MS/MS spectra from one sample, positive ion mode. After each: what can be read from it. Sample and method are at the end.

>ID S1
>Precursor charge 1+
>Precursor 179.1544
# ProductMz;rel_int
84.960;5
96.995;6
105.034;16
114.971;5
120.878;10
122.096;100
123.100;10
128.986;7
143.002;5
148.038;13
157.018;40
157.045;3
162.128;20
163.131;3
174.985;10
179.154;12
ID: C11H19N2+; most likely C11H18N2 as [M+H]+. No structure assigned. (p = 0.93). RT = 0.9 min

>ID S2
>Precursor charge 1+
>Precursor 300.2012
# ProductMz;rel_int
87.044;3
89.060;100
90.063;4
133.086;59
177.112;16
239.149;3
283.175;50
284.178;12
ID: Hexaethylene glycol, OCCOCCOCCOCCOCCOCCO; C12H26O7, [M+NH4]+. No standard was run. Likely class: Organooxygen compounds. (p = 0.94). RT = 0.9 min.
Structure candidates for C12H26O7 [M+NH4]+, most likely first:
Hexaethylene glycol, OCCOCCOCCOCCOCCOCCO (0.94)
something else (0.06)

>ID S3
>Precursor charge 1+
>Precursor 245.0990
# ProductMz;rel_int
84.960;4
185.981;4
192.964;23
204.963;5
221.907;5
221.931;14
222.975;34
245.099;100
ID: No confident match or formula. RT = 1.0 min

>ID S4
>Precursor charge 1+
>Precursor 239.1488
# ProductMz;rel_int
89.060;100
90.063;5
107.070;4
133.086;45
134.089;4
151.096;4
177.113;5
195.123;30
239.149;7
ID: Ion formula C10H23O6+; adduct and structure open. Likely class: Organooxygen compounds. Possibly formed in the source. (p = 1.00). RT = 1.8 min

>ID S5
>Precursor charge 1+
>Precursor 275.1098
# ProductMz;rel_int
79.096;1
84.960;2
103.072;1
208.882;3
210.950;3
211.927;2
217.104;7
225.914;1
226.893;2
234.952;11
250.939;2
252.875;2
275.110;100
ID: Not annotated. RT = 2.1 min

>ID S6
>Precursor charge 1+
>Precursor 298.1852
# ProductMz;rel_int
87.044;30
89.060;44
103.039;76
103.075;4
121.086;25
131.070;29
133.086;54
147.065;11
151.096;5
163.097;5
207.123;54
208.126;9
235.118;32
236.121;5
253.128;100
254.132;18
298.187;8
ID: C12H28NO7+; most likely C12H24O7 as [M+NH4]+. No structure assigned. Likely class: Carboxylic acids and derivatives. (p = 0.97). RT = 2.5 min.
Structure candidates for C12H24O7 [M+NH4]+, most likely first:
CCOC(=O)COCCOCCOCCOCCO (0.48)
something else (0.52)

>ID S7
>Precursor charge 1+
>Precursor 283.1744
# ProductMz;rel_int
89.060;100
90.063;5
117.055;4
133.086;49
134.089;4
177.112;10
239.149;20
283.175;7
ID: Neutral formula C12H26O7 ([M+H]+); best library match Hexaethylene glycol, SMILES OCCOCCOCCOCCOCCOCCO. Stereochemistry is not determined. RT = 2.5 min

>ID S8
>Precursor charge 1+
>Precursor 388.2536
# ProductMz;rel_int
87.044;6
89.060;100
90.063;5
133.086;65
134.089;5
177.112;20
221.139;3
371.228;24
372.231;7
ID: Octaethylene glycol, OCCOCCOCCOCCOCCOCCOCCOCCO; C16H34O9, [M+NH4]+. No standard was run. Likely class: Organooxygen compounds. (p = 0.90). RT = 2.8 min.
Structure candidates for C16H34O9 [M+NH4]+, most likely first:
Octaethylene glycol, OCCOCCOCCOCCOCCOCCOCCOCCO (0.90)
something else (0.10)

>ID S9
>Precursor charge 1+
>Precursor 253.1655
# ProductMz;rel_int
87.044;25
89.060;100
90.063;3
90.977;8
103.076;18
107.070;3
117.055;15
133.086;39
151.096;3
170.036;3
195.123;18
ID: C11H25O6+; most likely C11H24O6 as [M+H]+. No structure assigned. Likely class: Organooxygen compounds. (p = 0.95). RT = 3.0 min.
Structure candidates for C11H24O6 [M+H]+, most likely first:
CC(CO)OCCOCCOCCOCCO (in silico) (0.11)
something else (0.89)

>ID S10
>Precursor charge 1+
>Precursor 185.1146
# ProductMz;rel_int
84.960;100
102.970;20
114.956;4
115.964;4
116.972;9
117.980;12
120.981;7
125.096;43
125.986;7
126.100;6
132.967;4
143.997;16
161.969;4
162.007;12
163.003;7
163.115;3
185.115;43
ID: Not annotated. RT = 3.2 min

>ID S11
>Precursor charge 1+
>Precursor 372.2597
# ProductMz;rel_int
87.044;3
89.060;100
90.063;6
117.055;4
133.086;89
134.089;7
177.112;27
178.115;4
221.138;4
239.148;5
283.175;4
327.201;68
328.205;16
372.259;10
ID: C16H38NO8+; most likely C16H34O8 as [M+NH4]+. No structure assigned. Likely class: Organooxygen compounds. (p = 0.94). RT = 3.2 min.
Structure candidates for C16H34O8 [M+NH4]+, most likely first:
CCOCCOCCOCCOCCOCCOCCOCCO (0.20)
something else (0.80)

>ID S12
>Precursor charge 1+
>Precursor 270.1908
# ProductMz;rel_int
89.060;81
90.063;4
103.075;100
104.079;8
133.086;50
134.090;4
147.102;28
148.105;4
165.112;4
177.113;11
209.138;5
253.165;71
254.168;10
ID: 2,5,8,11,14-Pentaoxahexadecan-16-ol, COCCOCCOCCOCCOCCO; C11H24O6, [M+NH4]+. No standard was run. Likely class: Organooxygen compounds. (p = 0.95). RT = 3.3 min.
Structure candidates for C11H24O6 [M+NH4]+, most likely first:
2,5,8,11,14-Pentaoxahexadecan-16-ol, COCCOCCOCCOCCOCCO (0.95)
something else (0.05)

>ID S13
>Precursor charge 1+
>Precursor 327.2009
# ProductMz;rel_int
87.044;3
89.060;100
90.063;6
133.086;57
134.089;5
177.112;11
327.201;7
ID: heptaethylene glycol, OCCOCCOCCOCCOCCOCCOCCO; C14H30O8, [M+H]+. No standard was run. Likely class: Organooxygen compounds. (p = 0.96). RT = 3.3 min.
Structure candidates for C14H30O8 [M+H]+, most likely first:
heptaethylene glycol, OCCOCCOCCOCCOCCOCCOCCO (0.96)
something else (0.04)

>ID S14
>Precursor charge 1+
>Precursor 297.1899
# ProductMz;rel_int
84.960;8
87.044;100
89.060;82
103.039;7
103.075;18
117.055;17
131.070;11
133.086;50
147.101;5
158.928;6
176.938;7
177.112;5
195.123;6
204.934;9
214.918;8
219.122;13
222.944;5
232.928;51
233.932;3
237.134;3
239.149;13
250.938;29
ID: C13H29O7+; most likely C13H28O7 as [M+H]+. No structure assigned. Likely class: Organooxygen compounds. (p = 0.95). RT = 3.4 min.
Structure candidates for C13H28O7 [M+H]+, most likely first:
OCCCOCCOCCOCCOCCOCCO (0.14)
hexaethylene glycol monomethyl ether, COCCOCCOCCOCCOCCOCCO (0.12)
CC(CO)OCCOCCOCCOCCOCCO (in silico) (0.08)
CC(O)COCCOCCOCCOCCOCCO (0.07)
something else (0.59)

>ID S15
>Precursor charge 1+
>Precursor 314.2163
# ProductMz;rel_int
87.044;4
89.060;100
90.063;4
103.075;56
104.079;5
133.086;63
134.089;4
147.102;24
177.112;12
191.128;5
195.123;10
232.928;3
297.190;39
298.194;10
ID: C13H32NO7+; most likely C13H28O7 as [M+NH4]+. No structure assigned. (p = 0.98). RT = 3.5 min.
Structure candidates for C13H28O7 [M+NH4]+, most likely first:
hexaethylene glycol monomethyl ether, COCCOCCOCCOCCOCCOCCO (0.50)
something else (0.50)

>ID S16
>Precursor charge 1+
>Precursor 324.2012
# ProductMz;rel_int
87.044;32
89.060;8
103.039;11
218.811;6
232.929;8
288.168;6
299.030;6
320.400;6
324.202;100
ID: Ion formula C14H30NO7+; adduct and structure open. Another ion of the same compound would help confirm this. (p = 0.92). RT = 3.6 min

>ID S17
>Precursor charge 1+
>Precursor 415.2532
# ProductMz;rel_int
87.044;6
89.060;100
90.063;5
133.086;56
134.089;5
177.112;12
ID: [M+H]+ of C18H38O10. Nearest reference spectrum Nonaethylene glycol, OCCOCCOCCOCCOCCOCCOCCOCCOCCO; the fit is partial, so an isomer is as likely. Compound class: Organooxygen compounds. RT = 3.8 min

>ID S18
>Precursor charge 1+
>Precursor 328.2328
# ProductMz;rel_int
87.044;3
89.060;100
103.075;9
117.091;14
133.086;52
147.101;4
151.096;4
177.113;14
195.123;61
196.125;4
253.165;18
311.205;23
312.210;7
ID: C14H34NO7+; most likely C14H30O7 as [M+NH4]+. No structure assigned. Likely class: Organooxygen compounds. (p = 0.96). RT = 4.0 min.
Structure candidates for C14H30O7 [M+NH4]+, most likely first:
OCCCOCCOCCOCCOCCOCCCO (0.10)
OCCCOCCCOCCOCCOCCOCCO (in silico) (0.05)
CC(O)COC(C)COCCOCCOCCOCCO (in silico) (0.04)
something else (0.81)

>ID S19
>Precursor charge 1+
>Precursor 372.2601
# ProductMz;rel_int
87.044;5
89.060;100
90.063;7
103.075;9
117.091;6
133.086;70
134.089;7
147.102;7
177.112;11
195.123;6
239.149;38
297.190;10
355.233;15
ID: C16H38NO8+; most likely C16H34O8 as [M+NH4]+. No structure assigned. Likely class: Organooxygen compounds. (p = 0.98). RT = 4.2 min.
Structure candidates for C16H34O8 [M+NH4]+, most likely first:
CC(CO)OCC(C)OCCOCCOCCOCCOCCO (in silico) (0.10)
CC(O)COC(C)COCCOCCOCCOCCOCCO (in silico) (0.06)
something else (0.84)

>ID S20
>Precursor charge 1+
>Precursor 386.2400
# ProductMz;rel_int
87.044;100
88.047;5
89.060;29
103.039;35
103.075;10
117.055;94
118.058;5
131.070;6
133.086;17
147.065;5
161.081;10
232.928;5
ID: C16H36NO9+; most likely C16H32O9 as [M+NH4]+. No structure assigned. (p = 0.97). RT = 4.2 min.
Structure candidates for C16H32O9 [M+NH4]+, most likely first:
COC(=O)CCOCCOCCOCCOCCOCCOCCO (0.18)
COCCOCCOCCOCCOCCOCCOCC(=O)OC (0.04)
COCCOCCOCCOCCOCCOCCOCCC(=O)O (0.03)
something else (0.75)

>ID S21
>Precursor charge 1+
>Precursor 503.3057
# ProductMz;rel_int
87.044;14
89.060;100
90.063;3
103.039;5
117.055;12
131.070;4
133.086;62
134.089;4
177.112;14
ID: Putatively undecaethylene glycol (C22H46O12, [M+H]+): O(CCOCCOCCOCCO)CCOCCOCCOCCOCCOCCOCCO. RT = 4.2 min

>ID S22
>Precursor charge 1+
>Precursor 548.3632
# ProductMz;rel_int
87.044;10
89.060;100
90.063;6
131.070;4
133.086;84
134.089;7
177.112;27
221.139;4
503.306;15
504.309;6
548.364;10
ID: C24H54NO12+; most likely C24H50O12 as [M+NH4]+. No structure assigned. Likely class: Organooxygen compounds. (p = 0.94). RT = 4.3 min.
Structure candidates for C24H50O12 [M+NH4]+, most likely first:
CCOCCOCCOCCOCCOCCOCCOCCOCCOCCOCCOCCO (in silico) (0.13)
something else (0.87)

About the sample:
Mass spectrometer: Q Exactive
Method: positive mode
Run type: blank
Dataset: Marine DOM Hawaii K-Bay Survey
Tags: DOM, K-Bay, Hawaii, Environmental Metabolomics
